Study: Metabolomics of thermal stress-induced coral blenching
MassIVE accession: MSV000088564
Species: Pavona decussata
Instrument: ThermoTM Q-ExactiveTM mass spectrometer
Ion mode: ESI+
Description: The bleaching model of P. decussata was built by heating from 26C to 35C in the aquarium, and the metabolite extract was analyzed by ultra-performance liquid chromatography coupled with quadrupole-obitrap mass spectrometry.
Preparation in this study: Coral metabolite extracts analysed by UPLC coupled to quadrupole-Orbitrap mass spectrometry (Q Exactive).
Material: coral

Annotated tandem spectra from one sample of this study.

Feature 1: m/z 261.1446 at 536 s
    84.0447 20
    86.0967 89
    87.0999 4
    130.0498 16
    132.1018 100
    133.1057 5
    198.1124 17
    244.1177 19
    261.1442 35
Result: Neutral formula C11H20N2O5 ([M+H]+); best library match gamma-Glutamylleucine, SMILES CC(C)CC(NC(=O)CCC(N)C(=O)O)C(=O)O. Stereochemistry is not determined.
Peaks: m/z 261.1442 C11H21N2O5+ precursor | m/z 244.1177 C11H18NO5+ loss of NH3 | m/z 198.1124 C10H16NO3+ loss of CH5NO2 | m/z 132.1018 C6H14NO2+ | m/z 130.0498 C5H8NO3+ | m/z 86.0967 C5H12N+ | m/z 84.0447 C4H6NO+

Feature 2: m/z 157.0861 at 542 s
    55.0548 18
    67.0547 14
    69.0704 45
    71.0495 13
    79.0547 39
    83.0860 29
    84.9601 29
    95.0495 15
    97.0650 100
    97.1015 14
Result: Ion formula C8H13O3+; adduct and structure open.
Peaks: m/z 97.0650 C6H9O+ loss of C2H4O2 | m/z 95.0495 C6H7O+ loss of C2H6O2 | m/z 83.0860 C6H11+ loss of C2H2O3 | m/z 79.0547 C6H7+ loss of C2H6O3 | m/z 71.0495 C4H7O+ loss of C4H6O2 | m/z 69.0704 C5H9+ loss of C3H4O3 | m/z 67.0547 C5H7+ loss of C3H6O3 | m/z 55.0548 C4H7+

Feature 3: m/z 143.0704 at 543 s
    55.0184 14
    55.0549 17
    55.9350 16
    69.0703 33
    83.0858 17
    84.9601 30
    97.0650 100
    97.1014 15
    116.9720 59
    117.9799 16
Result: Ion C7H11O3+, likely [M+H]+ of C7H10O3; structure open.
Peaks: m/z 97.0650 C6H9O+ loss of CH2O2 | m/z 69.0703 C5H9+ loss of C2H2O3 | m/z 55.0549 C4H7+ loss of C3H4O3 | m/z 55.0184 C3H3O+ loss of C4H8O2
Ranked candidates for C7H10O3 [M+H]+: 5-Ethyl-3-hydroxy-4-methyl-2(5H)-furanone, (+)-, CCC1OC(=O)C(O)=C1C 0.28 | something else 0.72

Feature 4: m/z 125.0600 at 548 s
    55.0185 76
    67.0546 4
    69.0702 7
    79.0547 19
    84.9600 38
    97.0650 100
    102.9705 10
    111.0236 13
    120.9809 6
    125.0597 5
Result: Ion formula C7H9O2+; adduct and structure open.
Peaks: m/z 125.0597 C7H9O2+ precursor | m/z 97.0650 C6H9O+ loss of CO | m/z 79.0547 C6H7+ loss of CH2O2 | m/z 69.0702 C5H9+ loss of C2O2 | m/z 67.0546 C5H7+ loss of C2H2O2 | m/z 55.0185 C3H3O+ loss of C4H6O

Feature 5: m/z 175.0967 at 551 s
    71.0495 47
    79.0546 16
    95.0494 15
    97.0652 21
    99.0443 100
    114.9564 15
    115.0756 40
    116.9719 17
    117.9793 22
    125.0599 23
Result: Ion formula C8H15O4+; adduct and structure open.
Peaks: m/z 125.0599 C7H9O2+ loss of CH6O2 | m/z 115.0756 C6H11O2+ loss of C2H4O2 | m/z 99.0443 C5H7O2+ loss of C3H8O2 | m/z 97.0652 C6H9O+ loss of C2H6O3 | m/z 95.0494 C6H7O+ loss of C2H8O3 | m/z 79.0546 C6H7+ loss of C2H8O4 | m/z 71.0495 C4H7O+

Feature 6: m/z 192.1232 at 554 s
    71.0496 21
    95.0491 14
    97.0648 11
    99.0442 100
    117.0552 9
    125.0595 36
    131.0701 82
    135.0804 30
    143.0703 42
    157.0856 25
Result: Ion formula C8H18NO4+; adduct and structure open.
Peaks: m/z 157.0856 C8H13O3+ loss of H2O + NH3 | m/z 143.0703 C7H11O3+ loss of CH7NO | m/z 131.0701 C6H11O3+ loss of C2H7NO | m/z 125.0595 C7H9O2+ loss of CH9NO2 | m/z 117.0552 C5H9O3+ loss of C3H9NO | m/z 99.0442 C5H7O2+ loss of C3H11NO2 | m/z 97.0648 C6H9O+ loss of C2H9NO3 | m/z 95.0491 C6H7O+ loss of C2H11NO3 | m/z 71.0496 C4H7O+

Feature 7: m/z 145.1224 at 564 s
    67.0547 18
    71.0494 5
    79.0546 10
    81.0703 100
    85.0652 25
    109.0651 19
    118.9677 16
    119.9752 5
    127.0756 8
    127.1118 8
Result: Ion C8H17O2+, likely [M+H]+ of C8H16O2; structure open.
Peaks: m/z 127.1118 C8H15O+ loss of H2O | m/z 85.0652 C5H9O+ loss of C3H8O | m/z 81.0703 C6H9+ loss of C2H8O2 | m/z 79.0546 C6H7+ loss of C2H10O2 | m/z 71.0494 C4H7O+ loss of C4H10O | m/z 67.0547 C5H7+ loss of C3H10O2

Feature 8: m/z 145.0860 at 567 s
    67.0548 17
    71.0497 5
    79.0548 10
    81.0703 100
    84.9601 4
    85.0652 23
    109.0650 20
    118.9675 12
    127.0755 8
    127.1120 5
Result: Ion C7H13O3+, likely [M+H]+ of C7H12O3; structure open.
Peaks: m/z 127.0755 C7H11O2+ loss of H2O | m/z 109.0650 C7H9O+ loss of 2 H2O | m/z 85.0652 C5H9O+ loss of C2H4O2 | m/z 81.0703 C6H9+ loss of CH2O2 + H2O | m/z 79.0548 C6H7+ loss of CH6O3 | m/z 71.0497 C4H7O+ loss of C3H6O2 | m/z 67.0548 C5H7+ loss of C2H6O3

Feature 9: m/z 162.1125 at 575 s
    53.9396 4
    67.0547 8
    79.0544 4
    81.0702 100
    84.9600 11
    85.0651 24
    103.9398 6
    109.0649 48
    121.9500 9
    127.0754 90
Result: Ion C7H16NO3+, likely [M+NH4]+ of C7H12O3; structure open.
Peaks: m/z 127.0754 C7H11O2+ loss of H2O + NH3 | m/z 109.0649 C7H9O+ loss of 2 H2O + NH3 | m/z 85.0651 C5H9O+ loss of C2H7NO2 | m/z 81.0702 C6H9+ loss of CH7NO3 | m/z 79.0544 C6H7+ loss of CH9NO3 | m/z 67.0547 C5H7+ loss of C2H9NO3
Ranked candidates for C7H12O3 [M+NH4]+: 5-(2-hydroxypropyl)oxolan-2-one, CC(O)CC1CCC(=O)O1 0.23 | 4-hydroxy-6,6-dimethyloxan-2-one, CC1(C)CC(O)CC(=O)O1 0.04 | something else 0.73

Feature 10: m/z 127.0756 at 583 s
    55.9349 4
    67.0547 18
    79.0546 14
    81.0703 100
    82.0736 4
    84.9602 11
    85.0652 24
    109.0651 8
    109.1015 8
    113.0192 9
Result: Ion formula C7H11O2+; adduct and structure open.
Peaks: m/z 109.0651 C7H9O+ loss of H2O | m/z 85.0652 C5H9O+ loss of C2H2O | m/z 81.0703 C6H9+ loss of CH2O2 | m/z 79.0546 C6H7+ loss of CH4O2 | m/z 67.0547 C5H7+ loss of C2H4O2

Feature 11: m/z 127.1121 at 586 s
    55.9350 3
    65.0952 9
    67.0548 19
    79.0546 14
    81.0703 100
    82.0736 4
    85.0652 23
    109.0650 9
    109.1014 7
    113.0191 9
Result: Ion C8H15O+, likely [M+H]+ of C8H14O; structure open.
Peaks: m/z 109.1014 C8H13+ loss of H2O | m/z 85.0652 C5H9O+ loss of C3H6 | m/z 81.0703 C6H9+ loss of C2H6O | m/z 79.0546 C6H7+ loss of C2H8O | m/z 67.0548 C5H7+ loss of C3H8O

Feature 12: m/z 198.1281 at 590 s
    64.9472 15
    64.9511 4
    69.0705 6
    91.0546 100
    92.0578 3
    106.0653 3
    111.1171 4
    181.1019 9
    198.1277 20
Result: Ion formula C14H16N+; adduct and structure open. Likely class: Benzene and substituted derivatives.
Peaks: m/z 198.1277 C14H16N+ precursor | m/z 181.1019 C14H13+ loss of NH3 | m/z 91.0546 C7H7+ | m/z 69.0705 C5H9+

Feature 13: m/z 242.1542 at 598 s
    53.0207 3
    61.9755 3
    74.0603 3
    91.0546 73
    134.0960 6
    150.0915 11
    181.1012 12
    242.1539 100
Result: Ion formula C16H20NO+; adduct and structure open.
Peaks: m/z 242.1539 C16H20NO+ precursor | m/z 181.1012 C14H13+ loss of C2H7NO | m/z 150.0915 C9H12NO+ loss of C7H8 | m/z 134.0960 C9H12N+ | m/z 91.0546 C7H7+

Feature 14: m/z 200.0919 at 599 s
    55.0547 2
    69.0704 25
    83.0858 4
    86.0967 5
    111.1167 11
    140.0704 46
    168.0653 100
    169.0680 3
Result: Ion formula C9H14NO4+; adduct and structure open.
Peaks: m/z 168.0653 C8H10NO3+ loss of CH4O | m/z 140.0704 C7H10NO2+ loss of C2H4O2 | m/z 86.0967 C5H12N+ | m/z 69.0704 C5H9+

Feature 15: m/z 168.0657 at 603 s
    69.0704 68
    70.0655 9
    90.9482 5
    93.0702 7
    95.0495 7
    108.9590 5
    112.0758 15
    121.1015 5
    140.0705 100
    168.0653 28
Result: Ion formula C8H10NO3+; adduct and structure open.
Peaks: m/z 168.0653 C8H10NO3+ precursor | m/z 140.0705 C7H10NO2+ loss of CO | m/z 112.0758 C6H10NO+ loss of C2O2 | m/z 95.0495 C6H7O+ loss of C2H3NO2 | m/z 93.0702 C7H9+ loss of CHNO3 | m/z 70.0655 C4H8N+ loss of C4H2O3 | m/z 69.0704 C5H9+ loss of C3HNO3

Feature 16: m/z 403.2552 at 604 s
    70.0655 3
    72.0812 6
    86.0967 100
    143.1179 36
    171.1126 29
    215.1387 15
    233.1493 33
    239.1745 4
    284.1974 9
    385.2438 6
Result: Ion C18H35N4O6+, likely [M+H]+ of C18H34N4O6; structure open.
Peaks: m/z 284.1974 C14H26N3O3+ | m/z 233.1493 C10H21N2O4+ | m/z 215.1387 C10H19N2O3+ | m/z 171.1126 C8H15N2O2+ | m/z 143.1179 C7H15N2O+ | m/z 86.0967 C5H12N+ | m/z 72.0812 C4H10N+

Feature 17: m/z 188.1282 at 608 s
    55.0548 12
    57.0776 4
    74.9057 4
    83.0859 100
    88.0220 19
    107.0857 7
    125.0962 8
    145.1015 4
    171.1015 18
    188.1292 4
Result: Ion C9H18NO3+, likely [M+NH4]+ of C9H14O3; structure open.
Peaks: m/z 188.1292 C9H18NO3+ precursor | m/z 171.1015 C9H15O3+ loss of NH3 | m/z 125.0962 C8H13O+ loss of CH5NO2 | m/z 107.0857 C8H11+ loss of CH7NO3 | m/z 83.0859 C6H11+ | m/z 55.0548 C4H7+

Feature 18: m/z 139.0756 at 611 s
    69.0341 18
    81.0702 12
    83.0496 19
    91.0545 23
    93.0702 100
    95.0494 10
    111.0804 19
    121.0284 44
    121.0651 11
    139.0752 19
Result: Ion formula C8H11O2+; adduct and structure open.
Peaks: m/z 139.0752 C8H11O2+ precursor | m/z 121.0651 C8H9O+ loss of H2O | m/z 111.0804 C7H11O+ loss of CO | m/z 95.0494 C6H7O+ loss of C2H4O | m/z 93.0702 C7H9+ loss of CH2O2 | m/z 91.0545 C7H7+ loss of CH4O2 | m/z 83.0496 C5H7O+ loss of C3H4O | m/z 81.0702 C6H9+ loss of C2H2O2 | m/z 69.0341 C4H5O+ loss of C4H6O

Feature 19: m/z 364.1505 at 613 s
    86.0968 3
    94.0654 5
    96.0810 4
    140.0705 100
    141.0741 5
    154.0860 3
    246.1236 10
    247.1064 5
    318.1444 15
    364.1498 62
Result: Tentative composition C17H22N3O6+.
Peaks: m/z 364.1498 C17H22N3O6+ precursor | m/z 318.1444 C16H20N3O4+ loss of CH2O2 | m/z 246.1236 C13H16N3O2+ | m/z 140.0705 C7H10NO2+ | m/z 94.0654 C6H8N+

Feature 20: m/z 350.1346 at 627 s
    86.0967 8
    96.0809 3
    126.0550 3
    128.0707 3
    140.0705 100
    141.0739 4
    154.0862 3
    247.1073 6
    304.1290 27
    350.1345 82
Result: Formula only (level 4): ion C16H20N3O6+; adduct uncertain.
Peaks: m/z 350.1345 C16H20N3O6+ precursor | m/z 304.1290 C15H18N3O4+ loss of CH2O2 | m/z 247.1073 C13H15N2O3+ | m/z 140.0705 C7H10NO2+ | m/z 86.0967 C5H12N+
